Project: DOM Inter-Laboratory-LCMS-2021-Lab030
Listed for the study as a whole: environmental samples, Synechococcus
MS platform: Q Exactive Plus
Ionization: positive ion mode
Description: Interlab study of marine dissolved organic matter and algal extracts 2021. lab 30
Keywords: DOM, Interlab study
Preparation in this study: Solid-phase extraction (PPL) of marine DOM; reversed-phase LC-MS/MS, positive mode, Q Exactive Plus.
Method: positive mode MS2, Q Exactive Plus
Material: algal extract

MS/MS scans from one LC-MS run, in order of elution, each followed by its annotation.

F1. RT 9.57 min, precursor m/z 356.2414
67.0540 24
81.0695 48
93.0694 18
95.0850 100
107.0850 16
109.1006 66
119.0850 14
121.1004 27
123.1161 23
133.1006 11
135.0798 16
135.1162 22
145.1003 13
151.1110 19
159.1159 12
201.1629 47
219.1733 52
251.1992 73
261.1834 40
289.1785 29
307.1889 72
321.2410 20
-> Likely formula C19H30O5 ([M+NH4]+, ion C19H34NO5+). (p = 0.99).
Assigned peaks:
67.0540: C5H7+
81.0695: C6H9+
93.0694: C7H9+
95.0850: C7H11+
107.0850: C8H11+
109.1006: C8H13+
119.0850: C9H11+
121.1004: C9H13+
123.1161: C9H15+
133.1006: C10H13+
135.0798: C9H11O+
135.1162: C10H15+
145.1003: C11H13+
151.1110: C10H15O+
159.1159: C12H15+ (loss of C7H19NO5)
219.1733: C15H23O+ (loss of C4H11NO4)
251.1992: C16H27O2+ (loss of C3H7NO3)
261.1834: C17H25O2+ (loss of C2H9NO3)
289.1785: C18H25O3+ (loss of CH9NO2)
307.1889: C18H27O4+ (loss of CH7NO)

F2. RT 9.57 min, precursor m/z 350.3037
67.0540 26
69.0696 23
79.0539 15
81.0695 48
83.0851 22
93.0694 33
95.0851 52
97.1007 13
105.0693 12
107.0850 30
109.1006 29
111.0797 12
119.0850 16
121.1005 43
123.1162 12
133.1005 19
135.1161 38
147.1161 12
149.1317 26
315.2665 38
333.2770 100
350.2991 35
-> The ion is C22H40NO2+. (p = 1.00).
Assigned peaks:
67.0540: C5H7+
69.0696: C5H9+
79.0539: C6H7+
81.0695: C6H9+
83.0851: C6H11+
93.0694: C7H9+
95.0851: C7H11+
97.1007: C7H13+
105.0693: C8H9+
107.0850: C8H11+
109.1006: C8H13+
111.0797: C7H11O+
119.0850: C9H11+
121.1005: C9H13+
123.1162: C9H15+
133.1005: C10H13+
135.1161: C10H15+
147.1161: C11H15+
149.1317: C11H17+
315.2665: C22H35O+ (loss of H2O + NH3)
333.2770: C22H37O2+ (loss of NH3)

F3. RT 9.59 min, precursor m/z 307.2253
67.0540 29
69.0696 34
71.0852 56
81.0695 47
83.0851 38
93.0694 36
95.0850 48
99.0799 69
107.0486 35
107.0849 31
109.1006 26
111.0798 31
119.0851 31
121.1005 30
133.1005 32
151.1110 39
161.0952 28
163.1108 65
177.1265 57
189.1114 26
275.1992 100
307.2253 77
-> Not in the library, but it fragments like FA 18:3;O offset by +12.0000 = +C. So [M+H]+ of C19H30O3. The link is tentative.
Assigned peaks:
67.0540: C5H7+
69.0696: C5H9+
71.0852: C5H11+
81.0695: C6H9+
83.0851: C6H11+
93.0694: C7H9+
95.0850: C7H11+
99.0799: C6H11O+
107.0486: C7H7O+
107.0849: C8H11+
109.1006: C8H13+ (loss of C11H18O3)
111.0798: C7H11O+ (loss of C12H20O2)
119.0851: C9H11+ (loss of C10H20O3)
121.1005: C9H13+ (loss of C10H18O3)
133.1005: C10H13+ (loss of C9H18O3)
151.1110: C10H15O+ (loss of C9H16O2)
163.1108: C11H15O+ (loss of C8H16O2)
177.1265: C12H17O+ (loss of C7H14O2)
307.2253: C19H31O3+ precursor

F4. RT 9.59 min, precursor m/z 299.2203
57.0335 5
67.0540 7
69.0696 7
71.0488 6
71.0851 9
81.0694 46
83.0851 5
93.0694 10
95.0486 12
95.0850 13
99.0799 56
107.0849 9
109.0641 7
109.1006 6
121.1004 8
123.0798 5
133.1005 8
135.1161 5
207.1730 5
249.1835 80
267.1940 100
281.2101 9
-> Likely formula C17H30O4 ([M+H]+, ion C17H31O4+). (p = 0.98).
Assigned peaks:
57.0335: C3H5O+
67.0540: C5H7+
69.0696: C5H9+
71.0488: C4H7O+
71.0851: C5H11+
81.0694: C6H9+
83.0851: C6H11+
93.0694: C7H9+
95.0486: C6H7O+
95.0850: C7H11+
99.0799: C6H11O+
107.0849: C8H11+ (loss of C9H20O4)
109.0641: C7H9O+ (loss of C10H22O3)
109.1006: C8H13+ (loss of C9H18O4)
121.1004: C9H13+ (loss of C8H18O4)
123.0798: C8H11O+ (loss of C9H20O3)
133.1005: C10H13+ (loss of C7H18O4)
135.1161: C10H15+ (loss of C7H16O4)
207.1730: C14H23O+ (loss of C3H8O3)
249.1835: C16H25O2+ (loss of CH6O2)
267.1940: C16H27O3+ (loss of CH4O)
281.2101: C17H29O3+ (loss of H2O)

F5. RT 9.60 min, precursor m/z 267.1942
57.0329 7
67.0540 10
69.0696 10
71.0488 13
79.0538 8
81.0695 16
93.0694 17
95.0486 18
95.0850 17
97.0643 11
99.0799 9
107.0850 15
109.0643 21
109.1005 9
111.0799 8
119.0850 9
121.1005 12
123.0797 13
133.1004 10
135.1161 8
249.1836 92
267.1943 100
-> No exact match. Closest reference: FA 18:2;O3 ([M+H-2H2O]+ 293.2111), shifted by -26.0157 (-C2H2). Ion formula C16H27O3+. The formula is firmer than the structure. May be an in-source fragment of F4.
Assigned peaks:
67.0540: C5H7+
69.0696: C5H9+ (loss of C11H18O3)
71.0488: C4H7O+ (loss of C12H20O2)
79.0538: C6H7+ (loss of C10H20O3)
81.0695: C6H9+ (loss of C10H18O3)
93.0694: C7H9+ (loss of C9H18O3)
95.0486: C6H7O+ (loss of C10H20O2)
95.0850: C7H11+ (loss of C9H16O3)
97.0643: C6H9O+ (loss of C10H18O2)
99.0799: C6H11O+ (loss of C10H16O2)
107.0850: C8H11+ (loss of C8H16O3)
109.0643: C7H9O+ (loss of C9H18O2)
109.1005: C8H13+ (loss of C8H14O3)
111.0799: C7H11O+ (loss of C9H16O2)
119.0850: C9H11+ (loss of C7H16O3)
121.1005: C9H13+ (loss of C7H14O3)
123.0797: C8H11O+ (loss of C8H16O2)
133.1004: C10H13+ (loss of C6H14O3)
135.1161: C10H15+ (loss of C6H12O3)
249.1836: C16H25O2+ (loss of H2O)
267.1943: C16H27O3+ precursor

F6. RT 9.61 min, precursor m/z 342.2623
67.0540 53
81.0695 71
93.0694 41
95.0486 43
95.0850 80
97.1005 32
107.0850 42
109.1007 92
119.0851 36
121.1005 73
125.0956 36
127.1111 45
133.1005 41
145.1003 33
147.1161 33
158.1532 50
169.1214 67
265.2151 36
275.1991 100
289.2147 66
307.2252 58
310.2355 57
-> The ion is C19H36NO4+. (p = 1.00).
Assigned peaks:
67.0540: C5H7+
81.0695: C6H9+
93.0694: C7H9+
95.0486: C6H7O+
95.0850: C7H11+
97.1005: C7H13+
107.0850: C8H11+
109.1007: C8H13+
119.0851: C9H11+
121.1005: C9H13+
125.0956: C8H13O+
127.1111: C8H15O+
133.1005: C10H13+
145.1003: C11H13+ (loss of C8H23NO4)
147.1161: C11H15+ (loss of C8H21NO4)
158.1532: C9H20NO+ (loss of C10H16O3)
169.1214: C10H17O2+ (loss of C9H19NO2)
265.2151: C17H29O2+ (loss of C2H7NO2)
275.1991: C18H27O2+ (loss of CH9NO2)
289.2147: C19H29O2+ (loss of 2 H2O + NH3)
307.2252: C19H31O3+ (loss of H2O + NH3)
310.2355: C18H32NO3+ (loss of CH4O)

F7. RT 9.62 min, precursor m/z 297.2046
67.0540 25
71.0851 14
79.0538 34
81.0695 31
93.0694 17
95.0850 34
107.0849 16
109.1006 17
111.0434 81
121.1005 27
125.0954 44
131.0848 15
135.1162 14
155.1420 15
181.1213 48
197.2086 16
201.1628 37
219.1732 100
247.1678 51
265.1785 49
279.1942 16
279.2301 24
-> Tentative composition C17H29O4+. (p = 0.82).
Assigned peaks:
67.0540: C5H7+
71.0851: C5H11+
79.0538: C6H7+
81.0695: C6H9+
93.0694: C7H9+
95.0850: C7H11+
107.0849: C8H11+ (loss of C9H18O4)
109.1006: C8H13+ (loss of C9H16O4)
111.0434: C6H7O2+ (loss of C11H22O2)
121.1005: C9H13+ (loss of C8H16O4)
125.0954: C8H13O+ (loss of C9H16O3)
131.0848: C10H11+ (loss of C7H18O4)
135.1162: C10H15+ (loss of C7H14O4)
155.1420: C10H19O+ (loss of C7H10O3)
181.1213: C11H17O2+ (loss of C6H12O2)
201.1628: C15H21+ (loss of C2H8O4)
219.1732: C15H23O+ (loss of C2H6O3)
247.1678: C16H23O2+ (loss of CH6O2)
265.1785: C16H25O3+ (loss of CH4O)
279.1942: C17H27O3+ (loss of H2O)

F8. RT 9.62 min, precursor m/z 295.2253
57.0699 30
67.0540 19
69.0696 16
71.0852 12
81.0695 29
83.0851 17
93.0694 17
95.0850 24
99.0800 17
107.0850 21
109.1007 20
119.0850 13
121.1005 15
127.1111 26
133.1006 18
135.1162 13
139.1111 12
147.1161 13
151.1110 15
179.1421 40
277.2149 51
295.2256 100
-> Likely formula C18H30O3 ([M+H]+, ion C18H31O3+). (p = 0.99).
Assigned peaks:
57.0699: C4H9+
67.0540: C5H7+
69.0696: C5H9+
71.0852: C5H11+
81.0695: C6H9+
83.0851: C6H11+
93.0694: C7H9+
95.0850: C7H11+
99.0800: C6H11O+ (loss of C12H20O2)
107.0850: C8H11+ (loss of C10H20O3)
109.1007: C8H13+ (loss of C10H18O3)
119.0850: C9H11+ (loss of C9H20O3)
121.1005: C9H13+ (loss of C9H18O3)
127.1111: C8H15O+ (loss of C10H16O2)
133.1006: C10H13+ (loss of C8H18O3)
135.1162: C10H15+ (loss of C8H16O3)
139.1111: C9H15O+ (loss of C9H16O2)
147.1161: C11H15+ (loss of C7H16O3)
151.1110: C10H15O+ (loss of C8H16O2)
179.1421: C12H19O+ (loss of C6H12O2)
277.2149: C18H29O2+ (loss of H2O)
295.2256: C18H31O3+ precursor

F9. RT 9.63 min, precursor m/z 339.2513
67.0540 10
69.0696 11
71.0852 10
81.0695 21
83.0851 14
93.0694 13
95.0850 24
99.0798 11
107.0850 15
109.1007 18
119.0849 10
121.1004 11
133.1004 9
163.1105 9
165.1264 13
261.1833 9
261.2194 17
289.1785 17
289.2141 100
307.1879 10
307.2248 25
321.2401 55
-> Likely formula C20H34O4 ([M+H]+, ion C20H35O4+). (p = 0.86).
Assigned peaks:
67.0540: C5H7+
69.0696: C5H9+
71.0852: C5H11+
81.0695: C6H9+
83.0851: C6H11+
93.0694: C7H9+
95.0850: C7H11+
99.0798: C6H11O+
107.0850: C8H11+
109.1007: C8H13+
119.0849: C9H11+
121.1004: C9H13+
133.1004: C10H13+
163.1105: C11H15O+ (loss of C9H20O3)
165.1264: C11H17O+ (loss of C9H18O3)
261.1833: C17H25O2+ (loss of C3H10O2)
261.2194: C18H29O+ (loss of C2H6O3)
289.2141: C19H29O2+ (loss of CH6O2)
307.2248: C19H31O3+ (loss of CH4O)
321.2401: C20H33O3+ (loss of H2O)

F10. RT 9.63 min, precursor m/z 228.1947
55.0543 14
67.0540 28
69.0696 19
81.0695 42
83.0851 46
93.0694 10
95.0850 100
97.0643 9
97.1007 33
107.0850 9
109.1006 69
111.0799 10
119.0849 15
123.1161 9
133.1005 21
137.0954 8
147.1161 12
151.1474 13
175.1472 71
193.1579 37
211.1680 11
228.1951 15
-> The ion is C13H26NO2+. Class: Fatty Acyls. (p = 1.00).
Assigned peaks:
55.0543: C4H7+ (loss of C9H19NO2)
67.0540: C5H7+ (loss of C8H19NO2)
69.0696: C5H9+ (loss of C8H17NO2)
81.0695: C6H9+ (loss of C7H17NO2)
83.0851: C6H11+ (loss of C7H15NO2)
93.0694: C7H9+ (loss of C6H17NO2)
95.0850: C7H11+ (loss of C6H15NO2)
97.0643: C6H9O+ (loss of C7H17NO)
97.1007: C7H13+ (loss of C6H13NO2)
107.0850: C8H11+ (loss of C5H15NO2)
109.1006: C8H13+ (loss of C5H13NO2)
111.0799: C7H11O+ (loss of C6H15NO)
119.0849: C9H11+ (loss of C4H15NO2)
123.1161: C9H15+ (loss of C4H11NO2)
133.1005: C10H13+ (loss of C3H13NO2)
147.1161: C11H15+ (loss of C2H11NO2)
151.1474: C11H19+ (loss of C2H7NO2)
175.1472: C13H19+ (loss of 2 H2O + NH3)
193.1579: C13H21O+ (loss of H2O + NH3)
211.1680: C13H23O2+ (loss of NH3)
228.1951: C13H26NO2+ precursor

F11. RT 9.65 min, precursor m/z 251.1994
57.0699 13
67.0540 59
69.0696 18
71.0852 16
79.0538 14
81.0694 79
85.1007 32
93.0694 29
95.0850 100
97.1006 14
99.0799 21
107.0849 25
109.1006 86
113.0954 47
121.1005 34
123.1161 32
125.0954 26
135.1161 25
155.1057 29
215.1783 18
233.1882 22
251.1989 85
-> The ion is C16H27O2+. (p = 1.00).
Assigned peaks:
57.0699: C4H9+ (loss of C12H18O2)
67.0540: C5H7+ (loss of C11H20O2)
69.0696: C5H9+ (loss of C11H18O2)
71.0852: C5H11+ (loss of C11H16O2)
79.0538: C6H7+ (loss of C10H20O2)
81.0694: C6H9+ (loss of C10H18O2)
85.1007: C6H13+ (loss of C10H14O2)
93.0694: C7H9+ (loss of C9H18O2)
95.0850: C7H11+ (loss of C9H16O2)
97.1006: C7H13+ (loss of C9H14O2)
99.0799: C6H11O+ (loss of C10H16O)
107.0849: C8H11+ (loss of C8H16O2)
109.1006: C8H13+ (loss of C8H14O2)
113.0954: C7H13O+ (loss of C9H14O)
121.1005: C9H13+ (loss of C7H14O2)
123.1161: C9H15+ (loss of C7H12O2)
125.0954: C8H13O+ (loss of C8H14O)
135.1161: C10H15+ (loss of C6H12O2)
155.1057: C9H15O2+ (loss of C7H12)
215.1783: C16H23+ (loss of 2 H2O)
233.1882: C16H25O+ (loss of H2O)
251.1989: C16H27O2+ precursor

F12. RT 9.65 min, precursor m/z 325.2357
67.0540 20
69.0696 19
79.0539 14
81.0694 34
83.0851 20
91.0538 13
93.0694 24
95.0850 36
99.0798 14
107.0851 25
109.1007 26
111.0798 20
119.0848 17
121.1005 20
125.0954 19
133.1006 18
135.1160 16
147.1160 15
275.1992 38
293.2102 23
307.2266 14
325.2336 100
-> No confident match or formula.
